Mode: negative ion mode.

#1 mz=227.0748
181.0694:100% "C6H13O6- (loss of CH2O2)"
182.0717:5%
227.0748:6% "C7H15O8- (precursor)"
-> Composition C7H15O8-; not identified further. (p = 0.99).

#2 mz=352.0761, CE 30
133.0265:79%
134.0299:100%
173.0421:24%
177.0160:48% "C10H6FS-"
178.0189:52%
-> Best formula C15H16FN3O4S as [M-H]-; not identified further.

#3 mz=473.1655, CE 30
85.0269:28%
113.0215:41%
179.1048:46% "C11H15O2-"
249.0590:68% "C9H13O8-"
429.1740:30% "C20H29O10- (loss of CO2)"
473.1632:100% "C21H29O12- (precursor)"
-> Composition C21H29O12-; not identified further. (p = 0.93).

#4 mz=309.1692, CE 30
151.0739:21% "C9H11O2-"
152.0815:21%
209.1516:52% "C13H21O2-"
309.1685:100% "C17H25O5- (precursor)"
-> Composition C17H25O5-; not identified further. (p = 0.97).
Chance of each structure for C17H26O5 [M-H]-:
- CC(=O)C1OC2OC3(C)CCC4C(C)CCC(C1C)C24OO3 11%
- Botrydial, CC(=O)OC1CC(C)C(C=O)C2(O)C1C(C)(C)CC2(C)C=O 5%
- other 84%

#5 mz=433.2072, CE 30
59.0117:7%
71.0115:9%
89.0216:7%
101.0217:9%
113.0217:6%
119.0319:3%
225.1466:6% "C13H21O3-"
387.2000:100% "C19H31O8- (loss of CH2O2)"
433.2038:6% "C20H33O10- (precursor)"
-> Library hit: icariside B5; C19H32O8; [M+HCOO]-; CC1=CC(=O)CC(C)(C)C1(O)CCC(C)OC1OC(CO)C(O)C(O)C1O. No standard was run, so an isomer is possible. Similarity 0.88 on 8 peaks.

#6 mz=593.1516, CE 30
96.8610:32%
255.0278:13%
284.0301:50% "C15H8O6-•"
285.0387:100% "C15H9O6-"
593.1481:60% "C27H29O15- (precursor)"
-> Composition C27H29O15-; not identified further. Likely class: Flavonoids. (p = 0.98).
Chance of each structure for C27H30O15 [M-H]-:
- CC1OC(OC2C(Oc3c(-c4ccc(O)c(O)c4)oc4cccc(O)c4c3=O)OC(CO)C(O)C2O)C(O)C(O)C1O 7%
- kaempferol-3-O-rutinoside, CC1OC(OCC2OC(Oc3c(-c4ccc(O)cc4)oc4cc(O)cc(O)c4c3=O)C(O)C(O)C2O)C(O)C(O)C1O 6%
- other 87%

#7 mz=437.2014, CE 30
59.0116:64%
331.1732:36% "C16H27O7-"
349.1850:34% "C16H29O8- (loss of C3H4O3)"
391.1943:100% "C18H31O9- (loss of CH2O2)"
-> Composition C19H33O11-; not identified further. (p = 0.91).

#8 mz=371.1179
135.0270:3%
191.0542:100% "C7H11O6-"
192.0567:7%
-> C13H23O12-; most likely C13H24O12 as [M-H]-. No structure assigned. (p = 0.91).

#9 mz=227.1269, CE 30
165.1256:18%
183.1363:100% "C11H19O2- (loss of CO2)"
227.1267:10% "C12H19O4- (precursor)"
-> C12H19O4-; most likely C12H20O4 as [M-H]-. No structure assigned. Likely class: Fatty Acyls. (p = 0.98).

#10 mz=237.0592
135.0270:3%
191.0539:100% "C7H11O6- (loss of CH2O2)"
192.0567:7%
-> Composition C8H13O8-; not identified further. (p = 0.92).

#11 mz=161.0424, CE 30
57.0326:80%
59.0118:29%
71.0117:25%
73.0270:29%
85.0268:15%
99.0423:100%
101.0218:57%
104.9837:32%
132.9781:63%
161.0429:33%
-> Not annotated.
